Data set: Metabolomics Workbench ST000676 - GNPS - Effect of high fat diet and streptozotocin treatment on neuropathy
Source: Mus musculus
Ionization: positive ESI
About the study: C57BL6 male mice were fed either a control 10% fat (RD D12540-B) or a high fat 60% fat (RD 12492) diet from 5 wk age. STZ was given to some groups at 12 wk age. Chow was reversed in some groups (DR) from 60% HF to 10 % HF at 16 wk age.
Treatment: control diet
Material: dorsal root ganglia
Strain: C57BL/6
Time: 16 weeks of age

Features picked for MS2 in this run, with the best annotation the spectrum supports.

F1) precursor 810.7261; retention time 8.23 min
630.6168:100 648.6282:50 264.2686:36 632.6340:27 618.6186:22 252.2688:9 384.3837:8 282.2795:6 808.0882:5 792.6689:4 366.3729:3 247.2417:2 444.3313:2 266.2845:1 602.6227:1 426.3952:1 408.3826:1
No annotation.

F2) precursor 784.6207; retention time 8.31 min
784.6188:100[precursor] 395.3513:26[C25H47O3+] 393.3336:13 390.2773:12 643.6027:11[C43H79O3+] 392.2903:6[C20H43NO4P+] 766.6358:4 518.3528:2 604.6010:1[C40H78NO2+] 339.2892:1 184.0732:1 365.3083:1 446.3389:1 292.2965:1 516.3444:1 264.2636:1
Ion C45H87NO7P+, likely [M+H]+ of C45H86NO7P; structure open.

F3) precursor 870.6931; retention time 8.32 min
870.6987:100[precursor] 184.0728:14[C5H15NO4P+] 794.6865:11 632.6323:5[C42H82NO2+] 812.6967:3 867.9138:2 264.2686:1[C18H34N+] 614.6221:1[C42H80NO+] 59.0634:1 650.6389:1 124.9996:1
phosphatidylcholine; PC 42:2; C50H96NO8P; [M+H]+. Sum composition; the individual chains are not resolved.

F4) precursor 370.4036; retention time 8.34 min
370.4045:100[precursor] 282.3158:22[C19H40N+ (loss of C5H12O)] 300.3267:15[C19H42NO+ (loss of C5H10)] 283.3243:4 284.3320:2[C19H42N+ (loss of C5H10O)] 326.3809:1 58.0686:1 268.3011:1
Ion formula C24H52NO+; adduct and structure open. Class: Organonitrogen compounds.

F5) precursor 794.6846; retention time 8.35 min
794.6848:100[precursor] 264.2688:17[C18H34N+] 614.6235:17[C42H80NO+] 632.6341:9[C42H82NO2+] 616.6387:5[C42H82NO+] 282.2799:3[C18H36NO+] 252.2691:3[C17H34N+] 602.6210:3[C41H80NO+] 792.1469:2 368.3893:2[C24H50NO+] 444.3326:1[C24H46NO6+]
Ion C48H92NO7+, likely [M+H-H2O]+ of C48H93NO8; structure open.

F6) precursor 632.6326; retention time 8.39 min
632.6332:100[precursor] 354.4097:71[C24H52N+] 264.2686:33[C18H34N+] 614.6198:8[C42H80NO+ (loss of H2O)] 282.2778:5[C18H36NO+] 252.2689:3[C17H34N+] 602.6237:2 368.3935:1
Ion formula C42H82NO2+; adduct and structure open.

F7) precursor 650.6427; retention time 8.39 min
632.6331:100[C42H82NO2+ (loss of H2O)] 264.2693:45[C18H34N+] 650.6431:41[precursor] 614.6215:12[C42H80NO+ (loss of 2 H2O)] 282.2796:6[C18H36NO+] 252.2697:4 602.6224:3 368.3900:2 265.2726:1
[M+H]+ of Cer 18:1;O2/24:0, C42H83NO3 (rule-based lipid annotation).

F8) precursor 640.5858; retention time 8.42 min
605.5494:100[C39H73O4+ (loss of H2O + NH3)] 341.3050:67[C21H41O3+] 339.2896:66[C21H39O3+] 640.5865:24[precursor] 623.5608:11[C39H75O5+ (loss of NH3)] 313.2737:3 367.3205:3 265.2536:2 267.2673:1
DG 18:0_18:1, C39H74O5, [M+NH4]+; diacylglycerol by its class-specific fragments. Chain lengths come from the fragments; sn-positions and double-bond positions are open.

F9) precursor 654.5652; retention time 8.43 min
654.5652:100[precursor] 549.4889:50[C35H65O4+] 381.2989:42[C23H41O4+] 383.3147:30[C23H43O4+] 636.6361:12 355.2843:6[C21H39O4+] 409.3336:5 636.6685:5 577.5161:4[C37H69O4+ (loss of C2H7NO2)] 619.6042:2 353.2683:2 618.6127:2 239.2348:1 395.3613:1 521.4398:1 237.2259:1 637.5392:1 637.3115:1
Ion C39H76NO6+, likely [M+NH4]+ of C39H72O6; structure open. Class: Glycerolipids.

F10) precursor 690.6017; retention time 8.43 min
690.6025:100[precursor] 673.5756:67[C43H77O5+ (loss of NH3)] 341.3052:47[C21H41O3+] 655.5662:41[C43H75O4+ (loss of H2O + NH3)] 389.3062:32[C25H41O3+] 315.2676:13[C22H35O+] 297.2581:5[C22H33+] 217.1949:2 203.1781:2 575.5052:2 231.2100:1 267.2679:1 133.1018:1 285.2788:1 371.2947:1 215.1802:1 185.1310:1 517.4128:1
Lipid: DG 18:0_22:4 (C43H76O5, [M+NH4]+). Double-bond positions are not determined.

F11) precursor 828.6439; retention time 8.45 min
687.6284:100[C45H83O4+] 828.6555:98[precursor] 810.6815:49 648.6292:19[C42H82NO3+] 630.6155:16[C42H80NO2+] 264.2680:7[C18H34N+] 666.6393:3 618.6142:2 632.6319:2 184.0726:1
phosphatidylethanolamine; PE 42:2; C47H90NO8P; [M+H]+. Only the total of carbons and double bonds is known.

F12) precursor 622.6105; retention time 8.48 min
604.6031:100[C40H78NO2+ (loss of H2O)] 264.2688:47[C18H34N+] 622.6119:28[precursor] 339.2890:13[C21H39O3+] 586.5872:11 282.2791:7[C18H36NO+] 252.2687:4 574.5947:3 340.3561:1 266.2858:1
Head-group and chain ions give ceramide: Cer 18:1;O2/22:0, C40H79NO3, [M+H]+. Double-bond positions are not determined.

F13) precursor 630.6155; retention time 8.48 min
630.6166:100[precursor] 264.2688:41[C18H34N+] 612.6080:12[C42H78NO+ (loss of H2O)] 282.2797:6[C18H36NO+] 252.2679:4[C17H34N+] 600.6064:2[C41H78NO+ (loss of CH2O)] 366.3692:1 628.6021:1
Ion formula C42H80NO2+; adduct and structure open.

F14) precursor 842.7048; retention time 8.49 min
842.7022:100[precursor] 824.6962:97[C49H94NO8+ (loss of H2O)] 662.6451:38[C43H84NO3+] 644.6326:30[C43H82NO2+] 680.6733:10[C47H86NO+] 184.0731:10[C9H12O4+•] 264.2679:9[C18H34N+] 632.6335:5[C42H82NO2+] 646.6500:4 679.6837:2 252.2700:2 645.6207:1 661.6688:1 663.6249:1 278.2818:1 282.2809:1 398.3982:1
Ion C49H96NO9+, likely [M+H]+ of C49H95NO9; structure open.

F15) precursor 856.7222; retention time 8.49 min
694.6698:100[C44H88NO4+] 676.6600:58[C44H86NO3+] 184.0732:5 658.6512:4[C44H84NO2+] 715.6498:3 310.3124:2 838.7086:2 384.3819:2 292.2985:1 652.6597:1 797.6136:1 773.5402:1
Lipid HexCer 44:0;O4 (C50H99NO10, [M+H-H2O]+); chains and positions are not fixed.

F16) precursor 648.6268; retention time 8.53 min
630.6190:100[C42H80NO2+ (loss of H2O)] 648.6273:39[precursor] 264.2694:31[C18H34N+] 631.5640:28 612.6066:11[C42H78NO+ (loss of 2 H2O)] 613.5548:10 262.2534:10[C18H32N+] 287.2367:7[C20H31O+] 361.2744:7 282.2794:5[C18H36NO+] 269.2273:4 600.6111:3 252.2689:3 203.1793:2 280.2632:2 363.2898:1
ceramide; Cer 42:2;O2; C42H81NO3; [M+H]+. Only the total of carbons and double bonds is known.

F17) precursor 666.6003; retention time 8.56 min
631.5656:100[C41H75O4+ (loss of H2O + NH3)] 666.6005:77[precursor] 341.3040:43[C21H41O3+] 365.3038:40[C23H41O3+] 648.6514:10 649.5768:7[C41H77O5+ (loss of NH3)] 369.3357:7[C23H45O3+] 337.2755:5 339.2903:4[C21H39O3+] 367.3186:4[C23H43O3+] 291.2678:3 354.4086:2 265.2724:1 264.2670:1
DG 18:0_20:2, C41H76O5, [M+NH4]+; diacylglycerol by its class-specific fragments. Double-bond positions are not determined.

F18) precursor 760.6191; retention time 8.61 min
184.0728:100[C5H15NO4P+] 369.3359:86[C23H45O3+] 392.2925:37 619.5991:25[C41H79O3+] 397.3667:10[C25H49O3+] 313.2722:6[C19H37O3+] 492.3384:5 742.6104:4[C43H85NO6P+ (loss of H2O)] 448.3488:4
Ion formula C43H87NO7P+; adduct and structure open. Class: Glycerophospholipids.

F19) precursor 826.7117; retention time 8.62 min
808.7007:100[C49H94NO7+ (loss of H2O)] 826.7104:47[precursor] 646.6484:42[C43H84NO2+] 264.2682:19[C18H34N+] 628.6360:13[C43H82NO+] 664.6585:6[C43H86NO3+] 282.2787:2 630.6566:2 616.6385:2 278.2855:1 252.2680:1
Ion C49H96NO8+, likely [M+H]+ of C49H95NO8; structure open.

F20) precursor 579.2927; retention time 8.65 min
301.1410:100[C16H22NaO4+] 579.2903:11[precursor] 562.5641:3
Ion formula C32H44NaO8+; adduct and structure open.

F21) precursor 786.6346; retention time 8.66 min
786.6342:100[precursor] 395.3516:42[C25H47O3+] 392.2919:19[C20H43NO4P+] 645.6165:15[C43H81O3+] 397.3663:6[C25H49O3+] 390.2779:3 518.3572:2[C27H53NO6P+] 339.2889:2[C21H39O3+] 768.6263:2 307.2979:1 448.3532:1 367.3193:1 294.3152:1 423.3845:1 321.3171:1 184.0719:1 466.3309:1 420.3205:1
Ion C45H89NO7P+, likely [M+H]+ of C45H88NO7P; structure open. Class: Glycerophospholipids.

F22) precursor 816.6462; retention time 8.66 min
675.6274:100[C44H83O4+] 184.0726:30[C5H15NO4P+] 654.6607:9 636.6530:4 185.0757:3 653.6658:2 635.6465:2 798.6926:1 652.6566:1
Level 4: C46H91NO8P+.

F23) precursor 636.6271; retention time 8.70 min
618.6182:100[C41H80NO2+ (loss of H2O)] 264.2683:43[C18H34N+] 636.6299:29[precursor] 600.6051:11[C41H78NO+ (loss of 2 H2O)] 282.2793:6[C18H36NO+] 252.2669:4 588.6105:3 250.2504:3 354.3706:1
Level 3: Cer 18:1;O2/23:0 | C41H81NO3 | [M+H]+.

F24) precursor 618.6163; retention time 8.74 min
618.6170:100[precursor] 264.2684:30[C18H34N+] 600.6064:11[C41H78NO+ (loss of H2O)] 250.2511:5 340.3938:5[C23H50N+] 252.2707:3 282.2809:3 588.5937:2 588.6292:1 580.6245:1 560.5527:1 268.2672:1 250.2675:1 600.6439:1
Ion formula C41H80NO2+; adduct and structure open. Class: Sphingolipids.

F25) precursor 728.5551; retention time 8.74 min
728.5604:100[precursor] 339.2887:41[C21H39O3+] 390.2727:20 587.5501:10[C36H76O3P+] 450.5017:5[C31H64N+] 711.5203:3 710.5794:3 587.5158:2[C35H72O4P+] 462.2852:2 613.5565:1 462.3186:1 545.4503:1 337.2743:1 462.2997:1 710.6057:1 710.5359:1 365.2945:1 354.4028:1
Ion C41H79NO7P+, likely [M+H]+ of C41H78NO7P; structure open. Class: Glycerophospholipids.

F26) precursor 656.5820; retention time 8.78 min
656.5795:100[precursor] 383.3146:87[C23H43O4+] 551.5010:63[C35H67O4+] 355.2859:3 411.3411:2 239.2381:2 439.3765:2 523.4689:2 369.2988:1
Ion C39H78NO6+, likely [M+NH4]+ of C39H74O6; structure open.

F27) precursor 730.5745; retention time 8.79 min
730.5707:100[precursor] 339.2891:40[C21H39O3+] 392.2900:21[C20H43NO4P+] 589.5424:9 462.2912:3 307.2976:3[C21H39O+] 712.5500:3 294.3113:2 589.5756:2 452.5276:2 340.2880:2 391.2749:2 712.5823:1 466.3149:1 632.6414:1 728.2320:1 614.5952:1 247.2419:1
Ion formula C41H81NO7P+; adduct and structure open. Class: Glycerophospholipids.

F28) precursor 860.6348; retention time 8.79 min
675.6246:100[C44H83O4+] 698.6905:95 184.0725:57 680.6810:54 860.6230:32 697.6910:26 679.6799:15 185.0770:13 696.6877:9[C44H90NO4+] 678.6625:8 857.9661:6 186.0775:4 575.5114:4 717.6608:3 691.6559:3
Lipid: PS 41:1 (C47H90NO10P, [M+H]+). Sum composition; the individual chains are not resolved.

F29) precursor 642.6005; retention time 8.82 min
607.5659:100[C39H75O4+ (loss of H2O + NH3)] 341.3031:45[C21H41O3+] 642.5959:35[precursor] 369.3344:14[C23H45O3+] 313.2737:13[C19H37O3+] 625.5704:3 625.6000:2 605.6562:1
Lipid: DG 18:0_18:0 (C39H76O5, [M+NH4]+). Branching and the place of the chain on the backbone are not determined.
